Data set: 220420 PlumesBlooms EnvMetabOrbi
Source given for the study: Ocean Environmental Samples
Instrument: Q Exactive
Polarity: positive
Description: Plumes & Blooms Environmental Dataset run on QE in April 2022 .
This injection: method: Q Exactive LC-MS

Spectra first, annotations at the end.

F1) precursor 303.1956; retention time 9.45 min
1. m/z: 303.196 intensity: 100 label: C19H27O3+ (precursor)
2. m/z: 151.075 intensity: 30 label: C9H11O2+
3. m/z: 221.154 intensity: 26 label: C14H21O2+ (loss of C5H6O)
4. m/z: 123.080 intensity: 23 label: C8H11O+
5. m/z: 111.044 intensity: 20 label: C6H7O2+
6. m/z: 95.086 intensity: 19 label: C7H11+
7. m/z: 133.101 intensity: 16
8. m/z: 119.086 intensity: 16 label: C9H11+
9. m/z: 115.075 intensity: 16 label: C6H11O2+
10. m/z: 107.086 intensity: 15 label: C8H11+
F2) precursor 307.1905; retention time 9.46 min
1. m/z: 307.191 intensity: 100 label: C18H27O4+ (precursor)
2. m/z: 289.180 intensity: 67 label: C18H25O3+ (loss of H2O)
3. m/z: 229.159 intensity: 49 label: C16H21O+ (loss of C2H6O3)
4. m/z: 219.138 intensity: 46 label: C14H19O2+ (loss of C4H8O2)
5. m/z: 173.132 intensity: 44 label: C13H17+
6. m/z: 261.185 intensity: 43 label: C17H25O2+ (loss of CH2O2)
7. m/z: 201.127 intensity: 41 label: C14H17O+
8. m/z: 257.154 intensity: 40 label: C17H21O2+ (loss of CH6O2)
9. m/z: 187.112 intensity: 34 label: C13H15O+
10. m/z: 275.165 intensity: 32 label: C17H23O3+ (loss of CH4O)
F3) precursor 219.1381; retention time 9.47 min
1. m/z: 219.138 intensity: 100 label: C14H19O2+ (precursor)
2. m/z: 173.133 intensity: 24 label: C13H17+ (loss of CH2O2)
3. m/z: 159.117 intensity: 11 label: C12H15+ (loss of C2H4O2)
4. m/z: 177.091 intensity: 10 label: C11H13O2+ (loss of C3H6)
5. m/z: 204.115 intensity: 10 label: C13H16O2+•
6. m/z: 191.143 intensity: 8 label: C13H19O+ (loss of CO)
7. m/z: 187.112 intensity: 8 label: C13H15O+ (loss of CH4O)
8. m/z: 145.101 intensity: 8
9. m/z: 131.086 intensity: 7 label: C10H11+ (loss of C4H8O2)
10. m/z: 190.099 intensity: 6 label: C12H14O2+•
F4) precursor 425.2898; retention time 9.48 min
1. m/z: 109.101 intensity: 100 label: C8H13+
2. m/z: 95.049 intensity: 33 label: C6H7O+
3. m/z: 155.070 intensity: 30 label: C8H11O3+
4. m/z: 81.070 intensity: 13 label: C6H9+
5. m/z: 193.159 intensity: 13 label: C13H21O+
6. m/z: 93.070 intensity: 11 label: C7H9+
7. m/z: 159.117 intensity: 11 label: C12H15+
8. m/z: 109.065 intensity: 9 label: C7H9O+
9. m/z: 83.049 intensity: 9 label: C5H7O+
10. m/z: 123.117 intensity: 9 label: C9H15+
F5) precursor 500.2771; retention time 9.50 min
1. m/z: 359.258 intensity: 100 label: C23H35O3+
2. m/z: 93.070 intensity: 62 label: C7H9+
3. m/z: 91.054 intensity: 49 label: C7H7+
4. m/z: 107.086 intensity: 49 label: C8H11+
5. m/z: 105.070 intensity: 45 label: C8H9+
6. m/z: 81.070 intensity: 43 label: C6H9+
7. m/z: 181.042 intensity: 42
8. m/z: 95.049 intensity: 41 label: C6H7O+
9. m/z: 133.101 intensity: 41
10. m/z: 79.054 intensity: 38 label: C6H7+
F6) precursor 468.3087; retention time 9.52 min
1. m/z: 184.074 intensity: 100 label: C5H15NO4P+
2. m/z: 104.107 intensity: 83 label: C5H14NO+
3. m/z: 468.309 intensity: 22 label: C22H47NO7P+ (precursor)
4. m/z: 86.097 intensity: 18 label: C5H12N+
5. m/z: 450.298 intensity: 9 label: C22H45NO6P+ (loss of H2O)
6. m/z: 165.091 intensity: 7 label: C10H13O2+
7. m/z: 125.000 intensity: 6 label: C2H6O4P+
8. m/z: 119.086 intensity: 5 label: C9H11+
9. m/z: 95.086 intensity: 5 label: C7H11+
10. m/z: 107.086 intensity: 5 label: C8H11+
F7) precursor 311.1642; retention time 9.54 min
1. m/z: 237.128 intensity: 100 label: C17H17O+ (loss of C3H6O2)
2. m/z: 311.164 intensity: 41 label: C20H23O3+ (precursor)
3. m/z: 279.137 intensity: 30
4. m/z: 261.150 intensity: 14 label: C16H21O3+ (loss of C4H2)
5. m/z: 233.154 intensity: 11
6. m/z: 165.128 intensity: 7 label: C11H17O+
7. m/z: 251.143 intensity: 7 label: C18H19O+ (loss of C2H4O2)
8. m/z: 129.055 intensity: 6 label: C6H9O3+
9. m/z: 95.086 intensity: 6 label: C7H11+
10. m/z: 101.060 intensity: 6 label: C5H9O2+
F8) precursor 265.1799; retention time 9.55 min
1. m/z: 233.154 intensity: 100 label: C15H21O2+ (loss of CH4O)
2. m/z: 265.180 intensity: 81 label: C16H25O3+ (precursor)
3. m/z: 247.169 intensity: 73 label: C16H23O2+ (loss of H2O)
4. m/z: 219.174 intensity: 59 label: C15H23O+ (loss of CH2O2)
5. m/z: 95.049 intensity: 28 label: C6H7O+
6. m/z: 177.091 intensity: 24 label: C11H13O2+ (loss of C5H12O)
7. m/z: 205.159 intensity: 23 label: C14H21O+ (loss of C2H4O2)
8. m/z: 173.133 intensity: 23 label: C13H17+ (loss of C3H8O3)
9. m/z: 215.143 intensity: 20 label: C15H19O+ (loss of CH6O2)
10. m/z: 233.119 intensity: 17
F9) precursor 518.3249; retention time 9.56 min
1. m/z: 184.073 intensity: 100 label: C5H15NO4P+
2. m/z: 104.107 intensity: 81 label: C5H14NO+
3. m/z: 86.097 intensity: 19 label: C5H12N+
4. m/z: 518.324 intensity: 17 label: C26H49NO7P+ (precursor)
5. m/z: 125.000 intensity: 8 label: C2H6O4P+
6. m/z: 500.314 intensity: 7 label: C26H47NO6P+ (loss of H2O)
F10) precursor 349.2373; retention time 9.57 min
1. m/z: 215.180 intensity: 100 label: C16H23+
2. m/z: 257.190 intensity: 83 label: C18H25O+ (loss of C3H8O3)
3. m/z: 239.180 intensity: 60 label: C18H23+
4. m/z: 229.195 intensity: 50 label: C17H25+
5. m/z: 349.238 intensity: 44 label: C21H33O4+ (precursor)
6. m/z: 173.133 intensity: 42 label: C13H17+
7. m/z: 159.117 intensity: 35 label: C12H15+
8. m/z: 145.101 intensity: 35
9. m/z: 131.086 intensity: 34 label: C10H11+
10. m/z: 119.086 intensity: 32 label: C9H11+
F11) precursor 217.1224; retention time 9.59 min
1. m/z: 217.123 intensity: 100 label: C14H17O2+ (precursor)
2. m/z: 175.112 intensity: 28 label: C12H15O+ (loss of C2H2O)
3. m/z: 97.029 intensity: 16 label: C5H5O2+
4. m/z: 157.101 intensity: 13 label: C12H13+ (loss of C2H4O2)
5. m/z: 171.117 intensity: 12 label: C13H15+ (loss of CH2O2)
6. m/z: 133.101 intensity: 12
7. m/z: 199.112 intensity: 9 label: C14H15O+ (loss of H2O)
8. m/z: 143.086 intensity: 8 label: C11H11+ (loss of C3H6O2)
9. m/z: 105.070 intensity: 7 label: C8H9+
10. m/z: 189.127 intensity: 7 label: C13H17O+ (loss of CO)
F12) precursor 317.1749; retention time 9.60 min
1. m/z: 317.175 intensity: 100 label: C19H25O4+ (precursor)
2. m/z: 299.165 intensity: 29 label: C19H23O3+ (loss of H2O)
3. m/z: 257.154 intensity: 19 label: C17H21O2+ (loss of C2H4O2)
4. m/z: 299.201 intensity: 14
5. m/z: 145.101 intensity: 13
6. m/z: 285.149 intensity: 13 label: C18H21O3+ (loss of CH4O)
7. m/z: 119.086 intensity: 12 label: C9H11+
8. m/z: 121.101 intensity: 12 label: C9H13+
9. m/z: 133.101 intensity: 12
10. m/z: 171.117 intensity: 11 label: C13H15+
F13) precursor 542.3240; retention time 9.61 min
1. m/z: 184.073 intensity: 100 label: C5H15NO4P+
2. m/z: 104.107 intensity: 83 label: C5H14NO+
3. m/z: 86.097 intensity: 20 label: C5H12N+
4. m/z: 542.323 intensity: 15 label: C28H49NO7P+ (precursor)
5. m/z: 125.000 intensity: 9 label: C2H6O4P+
6. m/z: 524.314 intensity: 6 label: C28H47NO6P+ (loss of H2O)
F14) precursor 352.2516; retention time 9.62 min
1. m/z: 334.241 intensity: 100 label: C17H36NO3S+ (loss of H2O)
2. m/z: 124.006 intensity: 60 label: C2H6NO3S+
3. m/z: 352.253 intensity: 33 label: C17H38NO4S+ (precursor)
4. m/z: 95.086 intensity: 23 label: C7H11+
5. m/z: 109.101 intensity: 18 label: C8H13+
6. m/z: 81.070 intensity: 17 label: C6H9+
7. m/z: 317.211 intensity: 14
8. m/z: 335.185 intensity: 13
9. m/z: 252.269 intensity: 12 label: C17H34N+ (loss of H4O4S)
10. m/z: 299.198 intensity: 12
F15) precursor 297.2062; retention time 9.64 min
1. m/z: 237.185 intensity: 100 label: C15H25O2+ (loss of C2H4O2)
2. m/z: 279.196 intensity: 42 label: C17H27O3+ (loss of H2O)
3. m/z: 193.159 intensity: 12 label: C13H21O+
4. m/z: 219.175 intensity: 10 label: C15H23O+ (loss of C2H6O3)
5. m/z: 297.208 intensity: 7 label: C17H29O4+ (precursor)
6. m/z: 107.086 intensity: 4 label: C8H11+
F16) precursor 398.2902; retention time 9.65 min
1. m/z: 119.086 intensity: 100 label: C9H11+
2. m/z: 107.086 intensity: 95 label: C8H11+
3. m/z: 145.101 intensity: 92
4. m/z: 131.086 intensity: 91 label: C10H11+
5. m/z: 331.191 intensity: 90
6. m/z: 105.070 intensity: 90 label: C8H9+
7. m/z: 147.117 intensity: 85 label: C11H15+
8. m/z: 91.054 intensity: 85 label: C7H7+
9. m/z: 159.117 intensity: 84 label: C12H15+
10. m/z: 133.101 intensity: 83
F17) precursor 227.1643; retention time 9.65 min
1. m/z: 209.154 intensity: 100 label: C13H21O2+ (loss of H2O)
2. m/z: 139.075 intensity: 68 label: C8H11O2+ (loss of C5H12O)
3. m/z: 227.164 intensity: 65 label: C13H23O3+ (precursor)
4. m/z: 121.101 intensity: 20 label: C9H13+
5. m/z: 83.086 intensity: 14 label: C6H11+
6. m/z: 149.133 intensity: 14 label: C11H17+ (loss of C2H6O3)
7. m/z: 153.091 intensity: 13 label: C9H13O2+ (loss of C4H10O)
8. m/z: 111.081 intensity: 12 label: C7H11O+
9. m/z: 93.070 intensity: 11 label: C7H9+
10. m/z: 181.159 intensity: 11 label: C12H21O+ (loss of CH2O2)
F18) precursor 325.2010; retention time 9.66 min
1. m/z: 209.117 intensity: 100 label: C12H17O3+
2. m/z: 237.112 intensity: 79 label: C13H17O4+ (loss of C5H12O)
3. m/z: 307.190 intensity: 37 label: C18H27O4+ (loss of H2O)
4. m/z: 265.180 intensity: 26 label: C16H25O3+ (loss of C2H4O2)
5. m/z: 155.107 intensity: 24 label: C9H15O2+
6. m/z: 293.175 intensity: 22 label: C17H25O4+ (loss of CH4O)
7. m/z: 109.065 intensity: 21 label: C7H9O+
8. m/z: 279.197 intensity: 18
9. m/z: 119.086 intensity: 16 label: C9H11+
10. m/z: 95.086 intensity: 16 label: C7H11+
F19) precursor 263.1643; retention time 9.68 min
1. m/z: 263.165 intensity: 100 label: C16H23O3+ (precursor)
2. m/z: 231.138 intensity: 82 label: C15H19O2+ (loss of CH4O)
3. m/z: 205.123 intensity: 54 label: C13H17O2+ (loss of C3H6O)
4. m/z: 203.143 intensity: 51 label: C14H19O+ (loss of C2H4O2)
5. m/z: 161.096 intensity: 23 label: C11H13O+
6. m/z: 189.128 intensity: 22 label: C13H17O+ (loss of C3H6O2)
7. m/z: 185.133 intensity: 22 label: C14H17+ (loss of C2H6O3)
8. m/z: 207.102 intensity: 20 label: C12H15O3+ (loss of C4H8)
9. m/z: 203.107 intensity: 18 label: C13H15O2+ (loss of C3H8O)
10. m/z: 189.091 intensity: 16 label: C12H13O2+ (loss of C4H10O)
F20) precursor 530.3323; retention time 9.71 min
1. m/z: 259.206 intensity: 100 label: C18H27O+
2. m/z: 241.195 intensity: 94 label: C18H25+
3. m/z: 161.133 intensity: 91 label: C12H17+
4. m/z: 175.148 intensity: 68 label: C13H19+
5. m/z: 147.117 intensity: 51 label: C11H15+
6. m/z: 133.101 intensity: 50
7. m/z: 119.086 intensity: 48 label: C9H11+
8. m/z: 105.070 intensity: 44 label: C8H9+
9. m/z: 159.117 intensity: 41 label: C12H15+
10. m/z: 121.101 intensity: 38 label: C9H13+

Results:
F1 (303.1956): Ion formula C19H27O3+; adduct and structure open. Estimated probability 1.00.
F2 (307.1905): Ion formula C18H27O4+; adduct and structure open. Estimated probability 1.00.
F3 (219.1381): Ion formula C14H19O2+; adduct and structure open. Estimated probability 1.00.
F4 (425.2898): Ion formula C24H41O6+; adduct and structure open. Estimated probability 1.00.
F5 (500.2771): Level 3: LPE 20:5 | C25H42NO7P | [M+H]+.
F6 (468.3087): LPC 14:0, C22H46NO7P, [M+H]+; lysophosphatidylcholine by its class-specific fragments.
F7 (311.1642): Ion formula C20H23O3+; adduct and structure open.
F8 (265.1799): C16H25O3+; most likely C16H24O3 as [M+H]+. No structure assigned. Estimated probability 0.86.
F9 (518.3249): [M+H]+ of LPC 18:3, C26H48NO7P (rule-based lipid annotation).
F10 (349.2373): Ion formula C21H33O4+; adduct and structure open.
F11 (217.1224): Ion formula C14H17O2+; adduct and structure open.
F12 (317.1749): Ion formula C19H25O4+; adduct and structure open.
F13 (542.3240): Level 3: LPC 20:5 | C28H48NO7P | [M+H]+.
F14 (352.2516): C17H38NO4S+; most likely C17H37NO4S as [M+H]+. No structure assigned. Likely class: Organic sulfonic acids and derivatives.
Ranked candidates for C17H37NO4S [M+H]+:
Capnine, CC(C)CCCCCCCCCCCC(O)C(N)CS(=O)(=O)O, p=30%
CCCCCCCCCCCCCCC(O)C(N)CS(=O)(=O)O (in silico), p=8%
not listed, p=62%
F15 (297.2062): Ion formula C17H29O4+; adduct and structure open.
F16 (398.2902): C22H40NO5+; most likely C22H36O5 as [M+NH4]+. No structure assigned. Estimated probability 0.91.
F17 (227.1643): Ion formula C13H23O3+; adduct and structure open.
F18 (325.2010): Ion formula C18H29O5+; adduct and structure open.
F19 (263.1643): Ion formula C16H23O3+; adduct and structure open. Estimated probability 1.00.
F20 (530.3323): C27H48NO9+; most likely C27H44O9 as [M+NH4]+. No structure assigned. Estimated probability 0.97.
